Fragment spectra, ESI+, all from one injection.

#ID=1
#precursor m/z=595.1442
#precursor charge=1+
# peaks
127.039   5 C6H7O3+, 205.050   13 C11H9O4+, 247.060   11 C13H11O5+, 341.103   10 C19H17O6+,
349.069   6, 367.082   22 C20H15O7+, 391.080   12 C22H15O7+, 409.091   54 C22H17O8+ (loss of C8H10O5),
433.092   5 C24H17O8+ (loss of C6H10O5), 451.102   100 C24H19O9+ (loss of C6H8O4)
ID: Ion formula C30H27O13+; adduct and structure open. (p = 0.95). tR 3.6 min.

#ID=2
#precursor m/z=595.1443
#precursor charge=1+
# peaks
127.039   6 C6H7O3+, 177.055   6 C10H9O3+, 205.049   14 C11H9O4+, 247.060   13 C13H11O5+,
273.040   6 C14H9O6+, 341.100   5, 349.071   5 C20H13O6+, 367.081   15 C20H15O7+,
391.081   11 C22H15O7+, 409.091   48 C22H17O8+ (loss of C8H10O5), 433.091   6 C24H17O8+ (loss of C6H10O5), 451.102   100 C24H19O9+ (loss of C6H8O4)
ID: Ion formula C30H27O13+; adduct and structure open. (p = 0.95). tR 3.6 min.

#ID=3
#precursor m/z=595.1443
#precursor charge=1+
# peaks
127.039   7 C6H7O3+, 177.054   5 C10H9O3+, 205.049   13 C11H9O4+, 247.060   12 C13H11O5+,
273.039   4 C14H9O6+, 341.103   7 C19H17O6+, 349.069   8 C20H13O6+, 367.081   17 C20H15O7+,
391.080   12 C22H15O7+, 409.091   51 C22H17O8+ (loss of C8H10O5), 433.091   8 C24H17O8+ (loss of C6H10O5), 451.102   100 C24H19O9+ (loss of C6H8O4)
ID: Ion formula C30H27O13+; adduct and structure open. (p = 0.95). tR 3.7 min.

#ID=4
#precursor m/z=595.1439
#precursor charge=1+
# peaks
127.039   7 C6H7O3+, 153.018   7 C7H5O4+, 205.049   5 C11H9O4+, 247.059   8 C13H11O5+,
287.055   8 C15H11O6+, 339.086   5 C19H15O6+, 341.101   15 C19H17O6+, 349.072   5 C20H13O6+,
367.080   45 C20H15O7+, 391.079   28, 405.097   8 C23H17O7+ (loss of C7H10O6), 409.091   45 C22H17O8+ (loss of C8H10O5),
433.092   52 C24H17O8+ (loss of C6H10O5), 451.102   100 C24H19O9+ (loss of C6H8O4)
ID: Ion formula C30H27O13+; adduct and structure open. (p = 0.95). tR 3.7 min.

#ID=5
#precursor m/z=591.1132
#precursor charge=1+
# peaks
153.018   47 C7H5O4+, 421.091   12 C23H17O8+ (loss of C7H6O5), 423.069   5, 439.102   100 C23H19O9+ (loss of C7H4O4),
531.092   6 C28H19O11+ (loss of C2H4O2), 573.102   14 C30H21O12+ (loss of H2O), 591.114   6 C30H23O13+ precursor
ID: C30H23O13+; most likely C30H22O13 as [M+H]+. No structure assigned. (p = 0.93). tR 3.7 min.
Structure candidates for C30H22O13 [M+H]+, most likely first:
  O=C1CC(c2ccc(O)c(O)c2-c2c(C3CC(=O)c4c(O)cc(O)cc4O3)cc(O)c(O)c2O)Oc2cc(O)cc(O)c21 (in silico), p=0.10
  other, p=0.90

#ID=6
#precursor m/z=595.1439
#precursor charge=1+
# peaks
127.039   7 C6H7O3+, 153.018   7 C7H5O4+, 205.050   5 C11H9O4+, 247.060   5 C13H11O5+,
283.060   5 C16H11O5+, 287.054   6 C15H11O6+, 339.086   4 C19H15O6+, 341.102   24 C19H17O6+,
349.075   5, 367.081   51 C20H15O7+, 391.082   19 C22H15O7+, 405.097   7 C23H17O7+ (loss of C7H10O6),
409.092   56 C22H17O8+ (loss of C8H10O5), 433.090   37 C24H17O8+ (loss of C6H10O5), 451.037   5, 451.102   100 C24H19O9+ (loss of C6H8O4)
ID: Ion formula C30H27O13+; adduct and structure open. (p = 0.95). tR 3.7 min.

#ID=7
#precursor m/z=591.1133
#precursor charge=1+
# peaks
153.018   47 C7H5O4+, 179.034   5 C9H7O4+, 421.091   10 C23H17O8+ (loss of C7H6O5), 439.102   100 C23H19O9+ (loss of C7H4O4),
465.083   4 C24H17O10+ (loss of C6H6O3), 531.090   8 C28H19O11+ (loss of C2H4O2), 573.103   14 C30H21O12+ (loss of H2O), 591.113   5 C30H23O13+ precursor
ID: Ion formula C30H23O13+; adduct and structure open. Class: Flavonoids. (p = 0.99). tR 3.7 min.

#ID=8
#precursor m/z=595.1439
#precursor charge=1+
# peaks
67.953   4, 127.039   13 C6H7O3+, 153.019   7 C7H5O4+, 160.102   5,
177.054   6, 181.049   5 C9H9O4+, 205.050   11 C11H9O4+, 247.059   8 C13H11O5+,
273.039   5 C14H9O6+, 287.055   12 C15H11O6+, 341.103   21 C19H17O6+, 349.070   6 C20H13O6+,
367.081   41 C20H15O7+, 377.455   5, 391.078   13, 405.100   6,
409.091   59 C22H17O8+ (loss of C8H10O5), 433.092   10 C24H17O8+ (loss of C6H10O5), 451.102   100 C24H19O9+ (loss of C6H8O4)
ID: Ion formula C30H27O13+; adduct and structure open. (p = 0.95). tR 3.7 min.

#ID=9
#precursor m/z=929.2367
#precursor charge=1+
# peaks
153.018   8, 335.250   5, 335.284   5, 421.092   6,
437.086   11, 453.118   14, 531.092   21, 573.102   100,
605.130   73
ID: No annotation. tR 3.8 min.

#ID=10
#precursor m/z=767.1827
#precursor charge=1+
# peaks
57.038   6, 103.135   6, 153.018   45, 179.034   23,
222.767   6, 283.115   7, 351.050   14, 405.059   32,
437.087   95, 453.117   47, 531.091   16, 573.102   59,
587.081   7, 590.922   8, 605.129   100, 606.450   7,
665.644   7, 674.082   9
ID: Not annotated. tR 3.8 min.

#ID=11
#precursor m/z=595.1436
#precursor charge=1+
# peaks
111.008   5 C5H3O3+, 127.039   11 C6H7O3+, 283.059   6 C16H11O5+, 339.085   10,
341.102   41 C19H17O6+, 349.070   8 C20H13O6+, 363.085   4 C21H15O6+, 367.081   84 C20H15O7+,
381.096   4 C21H17O7+, 391.082   10 C22H15O7+, 405.098   9 C23H17O7+ (loss of C7H10O6), 409.091   60 C22H17O8+ (loss of C8H10O5),
433.092   12 C24H17O8+ (loss of C6H10O5), 451.102   100 C24H19O9+ (loss of C6H8O4), 469.113   4 C24H21O10+ (loss of C6H6O3)
ID: Ion formula C30H27O13+; adduct and structure open. (p = 0.95). tR 3.8 min.

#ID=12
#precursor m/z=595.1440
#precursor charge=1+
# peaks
111.008   7 C5H3O3+, 127.039   11 C6H7O3+, 283.060   8 C16H11O5+, 339.086   10 C19H15O6+,
341.102   44 C19H17O6+, 349.071   7 C20H13O6+, 367.081   90 C20H15O7+, 381.098   4 C21H17O7+,
391.081   10 C22H15O7+, 405.098   7 C23H17O7+ (loss of C7H10O6), 409.091   62 C22H17O8+ (loss of C8H10O5), 433.091   11 C24H17O8+ (loss of C6H10O5),
451.102   100 C24H19O9+ (loss of C6H8O4)
ID: Ion formula C30H27O13+; adduct and structure open. (p = 0.95). tR 3.8 min.

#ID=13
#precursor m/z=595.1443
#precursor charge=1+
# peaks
111.008   9 C5H3O3+, 127.039   12 C6H7O3+, 205.050   4 C11H9O4+, 283.059   5 C16H11O5+,
339.087   9 C19H15O6+, 341.102   39 C19H17O6+, 349.071   9 C20H13O6+, 367.081   72 C20H15O7+,
381.096   5 C21H17O7+, 391.081   12 C22H15O7+, 409.092   54 C22H17O8+ (loss of C8H10O5), 433.092   17 C24H17O8+ (loss of C6H10O5),
451.103   100 C24H19O9+ (loss of C6H8O4)
ID: Ion formula C30H27O13+; adduct and structure open. (p = 0.95). tR 3.8 min.

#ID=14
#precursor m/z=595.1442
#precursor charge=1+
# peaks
111.008   9 C5H3O3+, 127.039   12 C6H7O3+, 283.060   9 C16H11O5+, 287.055   7 C15H11O6+,
339.086   13 C19H15O6+, 341.102   47 C19H17O6+, 349.070   8 C20H13O6+, 367.081   87 C20H15O7+,
381.095   5 C21H17O7+, 391.080   10 C22H15O7+, 405.096   9 C23H17O7+ (loss of C7H10O6), 409.091   64 C22H17O8+ (loss of C8H10O5),
423.109   4 C23H19O8+ (loss of C7H8O5), 433.091   11 C24H17O8+ (loss of C6H10O5), 451.102   100 C24H19O9+ (loss of C6H8O4)
ID: Ion formula C30H27O13+; adduct and structure open. (p = 0.95). tR 3.9 min.

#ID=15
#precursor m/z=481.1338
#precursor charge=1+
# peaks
217.050   5 C12H9O4+, 245.045   4 C13H9O5+, 246.052   11 C13H10O5+•, 259.060   100 C14H11O5+,
269.045   5 C15H9O5+, 273.076   7 C15H13O5+, 301.071   16 C16H13O6+ (loss of C6H12O6), 319.081   32 C16H15O7+ (loss of C6H10O5),
481.132   5 C22H25O12+ precursor
ID: C22H25O12+; most likely C22H24O12 as [M+H]+. No structure assigned. (p = 0.89). tR 3.9 min.

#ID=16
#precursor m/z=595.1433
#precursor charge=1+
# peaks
71.050   13 C4H7O+, 85.029   23 C4H5O2+, 111.008   4 C5H3O3+, 127.039   9 C6H7O3+,
129.055   8 C6H9O3+, 133.985   4, 181.049   6 C9H9O4+, 243.732   5,
283.060   10 C16H11O5+, 287.055   92 C15H11O6+, 339.083   5, 341.103   30 C19H17O6+,
349.071   5 C20H13O6+, 367.081   65 C20H15O7+, 391.079   12, 409.091   60 C22H17O8+ (loss of C8H10O5),
423.113   7, 427.102   10 C22H19O9+ (loss of C8H8O4), 433.095   13, 449.109   11 C21H21O11+ (loss of C9H6O2),
451.102   100 C24H19O9+ (loss of C6H8O4), 582.625   5
ID: Ion formula C30H27O13+; adduct and structure open. (p = 0.95). tR 3.9 min.

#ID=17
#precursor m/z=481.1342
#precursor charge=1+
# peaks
153.018   5 C7H5O4+, 217.049   6 C12H9O4+, 245.044   18 C13H9O5+, 246.052   11 C13H10O5+•,
259.060   100 C14H11O5+, 269.044   6 C15H9O5+, 273.076   8 C15H13O5+, 287.055   6 C15H11O6+ (loss of C7H14O6),
301.070   15 C16H13O6+ (loss of C6H12O6), 319.081   54 C16H15O7+ (loss of C6H10O5)
ID: C22H25O12+; most likely C22H24O12 as [M+H]+. No structure assigned. (p = 0.89). tR 3.9 min.

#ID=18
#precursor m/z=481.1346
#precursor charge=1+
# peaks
153.018   5 C7H5O4+, 245.044   74 C13H9O5+, 259.060   18 C14H11O5+, 287.055   14 C15H11O6+ (loss of C7H14O6),
301.071   6 C16H13O6+ (loss of C6H12O6), 319.081   100 C16H15O7+ (loss of C6H10O5)
ID: C22H25O12+; most likely C22H24O12 as [M+H]+. No structure assigned. (p = 0.98). tR 3.9 min.

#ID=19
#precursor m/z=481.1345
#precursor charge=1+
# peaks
245.044   67 C13H9O5+, 259.060   19 C14H11O5+, 287.055   15 C15H11O6+ (loss of C7H14O6), 301.070   6 C16H13O6+ (loss of C6H12O6),
319.081   100 C16H15O7+ (loss of C6H10O5)
ID: C22H25O12+; most likely C22H24O12 as [M+H]+. No structure assigned. (p = 0.98). tR 3.9 min.

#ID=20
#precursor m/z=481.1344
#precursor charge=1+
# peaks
245.044   76 C13H9O5+, 259.060   9 C14H11O5+, 287.055   12 C15H11O6+ (loss of C7H14O6), 319.081   100 C16H15O7+ (loss of C6H10O5)
ID: C22H25O12+; most likely C22H24O12 as [M+H]+. No structure assigned. (p = 0.98). tR 4.0 min.

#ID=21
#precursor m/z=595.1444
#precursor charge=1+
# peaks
177.055   6 C10H9O3+, 205.050   14 C11H9O4+, 247.060   14 C13H11O5+, 341.102   4 C19H17O6+,
349.072   4 C20H13O6+, 367.082   10 C20H15O7+, 391.080   14 C22H15O7+, 409.091   56 C22H17O8+ (loss of C8H10O5),
433.093   8 C24H17O8+ (loss of C6H10O5), 451.102   100 C24H19O9+ (loss of C6H8O4)
ID: Ion formula C30H27O13+; adduct and structure open. (p = 0.95). tR 4.0 min.

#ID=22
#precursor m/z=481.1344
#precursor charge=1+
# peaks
245.044   69 C13H9O5+, 259.060   8 C14H11O5+, 287.055   14 C15H11O6+ (loss of C7H14O6), 319.081   100 C16H15O7+ (loss of C6H10O5)
ID: C22H25O12+; most likely C22H24O12 as [M+H]+. No structure assigned. (p = 0.98). tR 4.0 min.

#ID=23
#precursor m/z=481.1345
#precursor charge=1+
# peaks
153.018   4 C7H5O4+, 245.044   75 C13H9O5+, 259.060   8 C14H11O5+, 287.055   14 C15H11O6+ (loss of C7H14O6),
319.081   100 C16H15O7+ (loss of C6H10O5)
ID: C22H25O12+; most likely C22H24O12 as [M+H]+. No structure assigned. (p = 0.98). tR 4.0 min.

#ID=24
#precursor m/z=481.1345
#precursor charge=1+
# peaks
232.037   4, 245.044   71 C13H9O5+, 259.060   7 C14H11O5+, 287.055   16 C15H11O6+ (loss of C7H14O6),
301.070   4 C16H13O6+ (loss of C6H12O6), 319.081   100 C16H15O7+ (loss of C6H10O5)
ID: C22H25O12+; most likely C22H24O12 as [M+H]+. No structure assigned. (p = 0.98). tR 4.0 min.

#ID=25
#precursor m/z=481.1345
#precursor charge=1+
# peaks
245.044   74 C13H9O5+, 259.060   8 C14H11O5+, 287.055   16 C15H11O6+ (loss of C7H14O6), 319.081   100 C16H15O7+ (loss of C6H10O5)
ID: C22H25O12+; most likely C22H24O12 as [M+H]+. No structure assigned. (p = 0.98). tR 4.1 min.

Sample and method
Organism or sample type: Malus domestica
MS platform: Orbitrap Fusion
Material: leaf
Setting: botanical garden, adult live plants
Title: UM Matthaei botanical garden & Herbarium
Keywords: Plant peptides
MassIVE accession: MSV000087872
